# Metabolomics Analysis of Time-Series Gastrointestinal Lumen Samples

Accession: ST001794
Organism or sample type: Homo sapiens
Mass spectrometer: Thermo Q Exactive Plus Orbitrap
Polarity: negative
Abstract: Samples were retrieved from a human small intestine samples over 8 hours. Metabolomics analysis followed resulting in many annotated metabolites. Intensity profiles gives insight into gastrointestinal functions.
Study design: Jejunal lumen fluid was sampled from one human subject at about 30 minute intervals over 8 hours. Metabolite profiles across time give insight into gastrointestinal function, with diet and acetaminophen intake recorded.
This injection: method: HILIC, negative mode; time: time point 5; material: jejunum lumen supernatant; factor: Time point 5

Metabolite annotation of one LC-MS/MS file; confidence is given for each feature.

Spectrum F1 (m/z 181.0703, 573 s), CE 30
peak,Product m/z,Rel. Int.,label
1,181.0702,100,precursor
2,101.0228,63,C4H5O3- (C2H8O3 lost)
3,59.0123,54,C2H3O2- (C4H10O4 lost)
4,71.0123,53,C3H3O2- (C3H10O4 lost)
5,89.0229,38,C3H5O3- (C3H8O3 lost)
6,73.0278,25,C3H5O2- (C3H8O4 lost)
7,161.0047,13,
8,163.0598,6,C6H11O5- (H2O lost)
9,85.0279,6,C4H5O2- (C2H8O4 lost)
10,119.0336,5,C4H7O4- (C2H6O2 lost)
11,115.0385,4,
12,113.0229,3,C5H5O3- (CH8O3 lost)
13,71.9813,3,
14,83.0121,3,
Annotation: C6H14O6, [M-H]-: Mannitol or an isomer (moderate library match). C(O)(C(O)CO)C(O)C(O)CO. Compound class: Organooxygen compounds.

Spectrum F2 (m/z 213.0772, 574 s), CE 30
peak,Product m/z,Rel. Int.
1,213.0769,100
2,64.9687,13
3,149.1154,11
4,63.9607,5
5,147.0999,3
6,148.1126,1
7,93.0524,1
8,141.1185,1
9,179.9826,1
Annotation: Unknown.

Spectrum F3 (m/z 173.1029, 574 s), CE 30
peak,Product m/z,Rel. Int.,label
1,131.0810,100,C5H11N2O2- (CH2N2 lost)
2,173.1030,9,precursor
3,156.0763,5,C6H10N3O2- (NH3 lost)
Annotation: Best structure, with high confidence: Arginine, NC(N)=NCCCC(N)C(=O)O (C6H14N4O2, [M-H]-). Likely class: Carboxylic acids and derivatives. (p = 0.92).
Chance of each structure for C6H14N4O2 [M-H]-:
  Arginine, NC(N)=NCCCC(N)C(=O)O: 92%
  other: 8%

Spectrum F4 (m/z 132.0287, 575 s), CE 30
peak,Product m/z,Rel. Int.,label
1,115.0021,100,C4H3O4- (NH3 lost)
2,71.0123,81,C3H3O2- (CH3NO2 lost)
3,88.0387,52,C3H6NO2- (CO2 lost)
4,132.0288,10,precursor
5,72.9912,9,C2HO3- (C2H5NO lost)
Annotation: Best structure, with high confidence: Aspartic acid, NC(CC(=O)O)C(=O)O (C4H7NO4, [M-H]-). Likely class: Carboxylic acids and derivatives. (p = 0.95).
Chance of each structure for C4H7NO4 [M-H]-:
  Aspartic acid, NC(CC(=O)O)C(=O)O: 95%
  other: 5%

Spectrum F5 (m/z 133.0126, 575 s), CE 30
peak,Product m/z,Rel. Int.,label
1,115.0020,100,C4H3O4- (H2O lost)
2,71.0123,64,C3H3O2- (CH2O3 lost)
3,133.0126,29,precursor
4,72.9916,14,C2HO3- (C2H4O2 lost)
5,89.0228,9,C3H5O3- (CO2 lost)
Annotation: Ion formula C4H5O5-; adduct and structure open. (p = 0.92)

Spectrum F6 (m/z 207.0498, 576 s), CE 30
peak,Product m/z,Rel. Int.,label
1,161.0442,100,C6H9O5- (CH2O2 lost)
2,135.0285,50,C4H7O5- (C3H4O2 lost)
3,73.0280,35,C3H5O2- (C4H6O5 lost)
4,120.8488,21,
5,59.0124,20,C2H3O2- (C5H8O5 lost)
Annotation: Ion formula C7H11O7-; adduct and structure open. (p = 1.00)

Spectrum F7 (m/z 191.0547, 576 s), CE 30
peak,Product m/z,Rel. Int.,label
1,191.0547,100,precursor
2,85.0279,7,C4H5O2- (C3H6O4 lost)
3,127.0384,3,C6H7O3- (CH2O2 + H2O lost)
4,93.0331,2,C6H5O- (CH6O5 lost)
5,87.0072,2,C3H3O3- (C4H8O3 lost)
6,173.0440,1,C7H9O5- (H2O lost)
7,102.9473,1,
8,111.0435,1,C6H7O2- (CH4O4 lost)
9,59.0122,1,C2H3O2- acetate or sugar cross-ring ion
10,71.0123,1,C3H3O2- (C4H8O4 lost)
11,109.0278,1,C6H5O2- (CH6O4 lost)
12,171.0287,1,
13,111.0072,1,
Annotation: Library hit: Quinic acid; C7H12O6; [M-H]-; O=C(O)C1(O)CC(O)C(O)C(O)C1. Isomers are not excluded. Compound class: Organooxygen compounds.

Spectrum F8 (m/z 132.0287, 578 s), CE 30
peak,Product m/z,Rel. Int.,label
1,115.0021,100,C4H3O4- (NH3 lost)
2,71.0122,90,C3H3O2- (CH3NO2 lost)
3,88.0388,40,C3H6NO2- (CO2 lost)
4,72.9917,13,C2HO3- (C2H5NO lost)
5,132.0292,11,precursor
6,89.0233,11,C3H5O3- (HNCO lost)
7,74.9654,7,
Annotation: Best structure, with high confidence: Aspartic acid, NC(CC(=O)O)C(=O)O (C4H7NO4, [M-H]-). Likely class: Carboxylic acids and derivatives. (p = 0.95).
Chance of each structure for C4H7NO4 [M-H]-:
  Aspartic acid, NC(CC(=O)O)C(=O)O: 95%
  other: 5%

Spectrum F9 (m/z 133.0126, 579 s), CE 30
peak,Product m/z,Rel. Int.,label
1,115.0021,100,C4H3O4- (H2O lost)
2,71.0123,68,C3H3O2- (CH2O3 lost)
3,133.0126,26,precursor
4,72.9915,15,C2HO3- (C2H4O2 lost)
5,89.0227,8,C3H5O3- (CO2 lost)
Annotation: Ion formula C4H5O5-; adduct and structure open. (p = 0.92)

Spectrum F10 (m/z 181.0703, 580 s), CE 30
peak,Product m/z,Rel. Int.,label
1,181.0704,100,precursor
2,101.0229,51,C4H5O3- (C2H8O3 lost)
3,71.0122,47,C3H3O2- (C3H10O4 lost)
4,59.0123,47,C2H3O2- (C4H10O4 lost)
5,89.0228,35,C3H5O3- (C3H8O3 lost)
6,73.0278,20,C3H5O2- (C3H8O4 lost)
7,163.0599,11,C6H11O5- (H2O lost)
8,85.0281,9,C4H5O2- (C2H8O4 lost)
9,113.0230,5,C5H5O3- (CH8O3 lost)
10,139.1293,4,
11,119.0335,3,C4H7O4- (C2H6O2 lost)
12,106.9603,2,
13,107.0382,2,
14,72.9908,2,
Annotation: C6H14O6, [M-H]-: Mannitol or an isomer (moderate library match). OCC(O)C(O)C(O)C(O)CO. (Organooxygen compounds)

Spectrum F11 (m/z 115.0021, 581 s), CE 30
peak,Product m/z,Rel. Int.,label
1,71.0123,100,C3H3O2- (CO2 lost)
2,115.0020,7,precursor
3,52.9843,3,
Annotation: Likely formula C4H4O4 ([M-H]-, ion C4H3O4-). (p = 0.90).
Chance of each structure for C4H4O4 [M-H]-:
  Fumaric acid, O=C(O)C=CC(=O)O: 41%
  2-oxooxetane-3-carboxylic acid, O=C(O)C1COC1=O: 6%
  3-hydroxy-4-oxobut-2-enoic acid, O=CC(O)=CC(=O)O: 4%
  other: 49%

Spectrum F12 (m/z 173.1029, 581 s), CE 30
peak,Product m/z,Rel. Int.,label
1,131.0810,100,C5H11N2O2- (CH2N2 lost)
2,173.1030,9,precursor
3,156.0762,5,C6H10N3O2- (NH3 lost)
Annotation: Best structure, with high confidence: Arginine, NC(N)=NCCCC(N)C(=O)O (C6H14N4O2, [M-H]-). Likely class: Carboxylic acids and derivatives. (p = 0.92).
Chance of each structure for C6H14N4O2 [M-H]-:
  Arginine, NC(N)=NCCCC(N)C(=O)O: 92%
  other: 8%

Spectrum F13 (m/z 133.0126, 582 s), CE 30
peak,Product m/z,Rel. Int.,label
1,115.0021,100,C4H3O4- (H2O lost)
2,71.0123,65,C3H3O2- (CH2O3 lost)
3,133.0127,27,precursor
4,72.9915,15,C2HO3- (C2H4O2 lost)
5,89.0228,8,C3H5O3- (CO2 lost)
Annotation: Ion formula C4H5O5-; adduct and structure open. (p = 0.92)

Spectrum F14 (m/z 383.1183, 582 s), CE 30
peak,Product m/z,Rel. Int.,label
1,191.0549,100,C7H11O6- (C7H12O6 lost)
2,87.0069,9,C3H3O3-
3,59.0124,4,
Annotation: Ion formula C14H23O12-; adduct and structure open. (p = 0.96)

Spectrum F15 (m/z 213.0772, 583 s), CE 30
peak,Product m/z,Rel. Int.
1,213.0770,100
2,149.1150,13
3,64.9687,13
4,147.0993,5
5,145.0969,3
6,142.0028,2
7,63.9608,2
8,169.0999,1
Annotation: No annotation.

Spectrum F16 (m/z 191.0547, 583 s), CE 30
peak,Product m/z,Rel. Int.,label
1,191.0547,100,precursor
2,85.0279,8,C4H5O2- (C3H6O4 lost)
3,127.0386,2,C6H7O3- (CH2O2 + H2O lost)
4,93.0329,2,C6H5O- (CH6O5 lost)
5,102.9473,2,
6,87.0071,2,C3H3O3- (C4H8O3 lost)
7,111.0073,2,
8,173.0439,2,C7H9O5- (H2O lost)
9,59.0123,1,C2H3O2- acetate or sugar cross-ring ion
10,111.0437,1,C6H7O2- (CH4O4 lost)
11,109.0279,1,C6H5O2- (CH6O4 lost)
12,171.0284,1,
13,71.0120,1,C3H3O2- (C4H8O4 lost)
Annotation: [M-H]-, C7H12O6, O=C(O)C1(O)CC(O)C(O)C(O)C1, Quinic acid [level 2]

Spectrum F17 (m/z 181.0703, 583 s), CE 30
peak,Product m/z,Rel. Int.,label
1,181.0702,100,precursor
2,71.0123,53,C3H3O2- (C3H10O4 lost)
3,101.0228,49,C4H5O3- (C2H8O3 lost)
4,59.0122,48,C2H3O2- (C4H10O4 lost)
5,89.0227,35,C3H5O3- (C3H8O3 lost)
6,73.0278,21,C3H5O2- (C3H8O4 lost)
7,163.0598,9,C6H11O5- (H2O lost)
8,85.0280,6,C4H5O2- (C2H8O4 lost)
9,113.0228,5,C5H5O3- (CH8O3 lost)
10,119.0337,5,C4H7O4- (C2H6O2 lost)
11,97.0281,4,
12,115.0391,3,
13,139.1292,3,
14,85.0180,2,
Annotation: Tentative: Mannitol (C6H14O6, [M-H]-), OCC(O)C(O)C(O)C(O)CO, or a close isomer. No standard was run, so an isomer is possible. Class: Organic oxygen compounds > Organooxygen compounds.

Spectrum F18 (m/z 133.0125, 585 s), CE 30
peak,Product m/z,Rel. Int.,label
1,115.0020,100,C4H3O4- (H2O lost)
2,71.0123,64,C3H3O2- (CH2O3 lost)
3,133.0126,26,precursor
4,72.9918,11,C2HO3- (C2H4O2 lost)
5,89.0230,9,C3H5O3- (CO2 lost)
Annotation: Ion formula C4H5O5-; adduct and structure open. (p = 0.92)

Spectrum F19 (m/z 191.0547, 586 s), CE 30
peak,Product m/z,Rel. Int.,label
1,191.0547,100,precursor
2,85.0279,8,C4H5O2- (C3H6O4 lost)
3,127.0384,3,C6H7O3- (CH2O2 + H2O lost)
4,93.0329,2,C6H5O- (CH6O5 lost)
5,87.0072,2,C3H3O3- (C4H8O3 lost)
6,102.9472,2,
7,111.0073,2,
8,173.0440,2,C7H9O5- (H2O lost)
9,59.0123,1,C2H3O2- acetate or sugar cross-ring ion
10,111.0437,1,C6H7O2- (CH4O4 lost)
11,171.0284,1,
12,71.0122,1,C3H3O2- (C4H8O4 lost)
13,109.0279,1,C6H5O2- (CH6O4 lost)
14,146.9375,1,
Annotation: Putatively Quinic acid (C7H12O6, [M-H]-): O=C(O)C1(O)CC(O)C(O)C(O)C1

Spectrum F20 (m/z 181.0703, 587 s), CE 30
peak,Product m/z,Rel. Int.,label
1,181.0703,100,precursor
2,101.0229,55,C4H5O3- (C2H8O3 lost)
3,59.0122,55,C2H3O2- (C4H10O4 lost)
4,71.0123,52,C3H3O2- (C3H10O4 lost)
5,89.0229,35,C3H5O3- (C3H8O3 lost)
6,73.0281,25,C3H5O2- (C3H8O4 lost)
7,161.0051,12,
8,113.0230,6,C5H5O3- (CH8O3 lost)
9,85.0281,6,C4H5O2- (C2H8O4 lost)
10,163.0604,5,C6H11O5- (H2O lost)
11,92.9089,4,
12,115.0389,3,
13,108.0187,3,
14,154.9159,3,
Annotation: Tentative: Mannitol (C6H14O6, [M-H]-), OCC(O)C(O)C(O)C(O)CO, or a close isomer.

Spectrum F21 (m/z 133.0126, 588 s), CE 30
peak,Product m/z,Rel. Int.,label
1,115.0021,100,C4H3O4- (H2O lost)
2,71.0122,71,C3H3O2- (CH2O3 lost)
3,133.0127,29,precursor
4,72.9915,16,C2HO3- (C2H4O2 lost)
5,89.0229,10,C3H5O3- (CO2 lost)
Annotation: Ion formula C4H5O5-; adduct and structure open. (p = 0.92)

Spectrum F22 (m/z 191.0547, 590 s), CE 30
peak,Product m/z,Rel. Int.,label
1,191.0547,100,precursor
2,85.0279,8,C4H5O2- (C3H6O4 lost)
3,127.0385,2,C6H7O3- (CH2O2 + H2O lost)
4,87.0072,2,C3H3O3- (C4H8O3 lost)
5,93.0329,2,C6H5O- (CH6O5 lost)
6,102.9471,2,
7,111.0071,2,
8,173.0439,2,C7H9O5- (H2O lost)
9,59.0123,1,C2H3O2- acetate or sugar cross-ring ion
10,111.0436,1,C6H7O2- (CH4O4 lost)
11,171.0284,1,
12,109.0279,1,C6H5O2- (CH6O4 lost)
13,71.0122,1,C3H3O2- (C4H8O4 lost)
Annotation: [M-H]-, C7H12O6, O=C(O)C1(O)CC(O)C(O)C(O)C1, Quinic acid [level 2]

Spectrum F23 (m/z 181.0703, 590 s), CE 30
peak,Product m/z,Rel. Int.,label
1,181.0704,100,precursor
2,71.0123,59,C3H3O2- (C3H10O4 lost)
3,101.0229,53,C4H5O3- (C2H8O3 lost)
4,59.0123,50,C2H3O2- (C4H10O4 lost)
5,89.0227,34,C3H5O3- (C3H8O3 lost)
6,73.0279,28,C3H5O2- (C3H8O4 lost)
7,163.0599,15,C6H11O5- (H2O lost)
8,85.0279,11,C4H5O2- (C2H8O4 lost)
9,161.0047,7,
10,113.0229,7,C5H5O3- (CH8O3 lost)
11,136.9825,4,
12,119.0333,3,C4H7O4- (C2H6O2 lost)
13,75.9555,3,
Annotation: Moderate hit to Mannitol, OCC(O)C(O)C(O)C(O)CO; C6H14O6 as [M-H]-. The formula is firmer than the structure. Class: Organic oxygen compounds > Organooxygen compounds.

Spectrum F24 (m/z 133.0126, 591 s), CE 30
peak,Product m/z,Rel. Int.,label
1,115.0021,100,C4H3O4- (H2O lost)
2,71.0123,71,C3H3O2- (CH2O3 lost)
3,133.0126,27,precursor
4,72.9916,14,C2HO3- (C2H4O2 lost)
5,89.0226,9,C3H5O3- (CO2 lost)
Annotation: Ion formula C4H5O5-; adduct and structure open. (p = 0.92)

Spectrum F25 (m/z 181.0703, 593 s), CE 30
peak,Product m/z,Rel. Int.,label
1,181.0703,100,precursor
2,71.0123,57,C3H3O2- (C3H10O4 lost)
3,59.0123,55,C2H3O2- (C4H10O4 lost)
4,101.0228,52,C4H5O3- (C2H8O3 lost)
5,89.0228,42,C3H5O3- (C3H8O3 lost)
6,73.0277,15,C3H5O2- (C3H8O4 lost)
7,161.0046,14,
8,113.0230,6,C5H5O3- (CH8O3 lost)
9,85.0277,5,C4H5O2- (C2H8O4 lost)
10,163.0602,5,C6H11O5- (H2O lost)
11,97.0273,4,
12,175.1382,3,
13,115.0378,3,
14,131.0337,3,C5H7O4- (CH6O2 lost)
Annotation: C6H14O6, [M-H]-: Mannitol or an isomer (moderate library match). OCC(O)C(O)C(O)C(O)CO

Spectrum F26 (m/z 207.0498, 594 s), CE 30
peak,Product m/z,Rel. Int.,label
1,161.0444,100,C6H9O5- (CH2O2 lost)
2,135.0290,67,C4H7O5- (C3H4O2 lost)
3,73.0280,29,C3H5O2- (C4H6O5 lost)
4,207.0490,22,precursor
5,59.0122,19,C2H3O2- (C5H8O5 lost)
6,75.0072,16,C2H3O3- (C5H8O4 lost)
7,89.0384,16,
8,160.9253,14,
9,109.8647,14,
Annotation: Ion formula C7H11O7-; adduct and structure open. (p = 1.00)

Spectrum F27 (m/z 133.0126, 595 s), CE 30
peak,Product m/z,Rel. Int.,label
1,115.0021,100,C4H3O4- (H2O lost)
2,71.0123,66,C3H3O2- (CH2O3 lost)
3,133.0125,28,precursor
4,72.9915,11,C2HO3- (C2H4O2 lost)
5,89.0229,5,C3H5O3- (CO2 lost)
Annotation: Ion formula C4H5O5-; adduct and structure open. (p = 0.92)

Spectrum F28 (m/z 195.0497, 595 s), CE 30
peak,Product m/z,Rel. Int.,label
1,75.0071,100,C2H3O3- (C4H8O4 lost)
2,195.0497,96,precursor
3,129.0180,41,C5H5O4- (CH6O3 lost)
4,159.0284,14,C6H7O5- (2 H2O lost)
5,92.9271,13,
6,177.0393,11,C6H9O6- (H2O lost)
7,59.0123,9,C2H3O2- (C4H8O5 lost)
8,87.0070,7,C3H3O3- (C3H8O4 lost)
9,57.0333,6,C3H5O- (C3H6O6 lost)
Annotation: Formula C6H12O7, ion [M-H]-. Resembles Gluconic acid (O=C(O)C(O)C(O)C(O)C(O)CO) but not peak for peak; possibly an isomer. Class: Organic oxygen compounds > Organooxygen compounds.

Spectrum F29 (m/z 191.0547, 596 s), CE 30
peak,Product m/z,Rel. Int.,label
1,191.0548,100,precursor
2,85.0279,9,C4H5O2- (C3H6O4 lost)
3,111.0073,3,
4,127.0386,3,C6H7O3- (CH2O2 + H2O lost)
5,87.0073,2,C3H3O3- (C4H8O3 lost)
6,93.0330,2,C6H5O- (CH6O5 lost)
7,102.9471,2,
8,173.0440,1,C7H9O5- (H2O lost)
9,111.0438,1,C6H7O2- (CH4O4 lost)
10,59.0122,1,C2H3O2- acetate or sugar cross-ring ion
11,109.0280,1,C6H5O2- (CH6O4 lost)
12,146.9372,1,
13,171.0286,1,
14,71.0122,1,C3H3O2- (C4H8O4 lost)
Annotation: Putatively Quinic acid (C7H12O6, [M-H]-): O=C(O)C1(O)CC(O)C(O)C(O)C1 No standard was run, so an isomer is possible.

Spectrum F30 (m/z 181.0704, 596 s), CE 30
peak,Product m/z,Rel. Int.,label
1,181.0703,100,precursor
2,71.0122,56,C3H3O2- (C3H10O4 lost)
3,59.0123,49,C2H3O2- (C4H10O4 lost)
4,101.0228,49,C4H5O3- (C2H8O3 lost)
5,89.0227,31,C3H5O3- (C3H8O3 lost)
6,73.0278,21,C3H5O2- (C3H8O4 lost)
7,161.0045,18,
8,85.0280,6,C4H5O2- (C2H8O4 lost)
9,163.0596,5,C6H11O5- (H2O lost)
10,113.0231,5,C5H5O3- (CH8O3 lost)
11,50.9212,3,
Annotation: [M-H]- of C6H14O6. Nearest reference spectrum Mannitol, OCC(O)C(O)C(O)C(O)CO; the fit is partial, so an isomer is as likely. Belongs to Organic oxygen compounds > Organooxygen compounds.
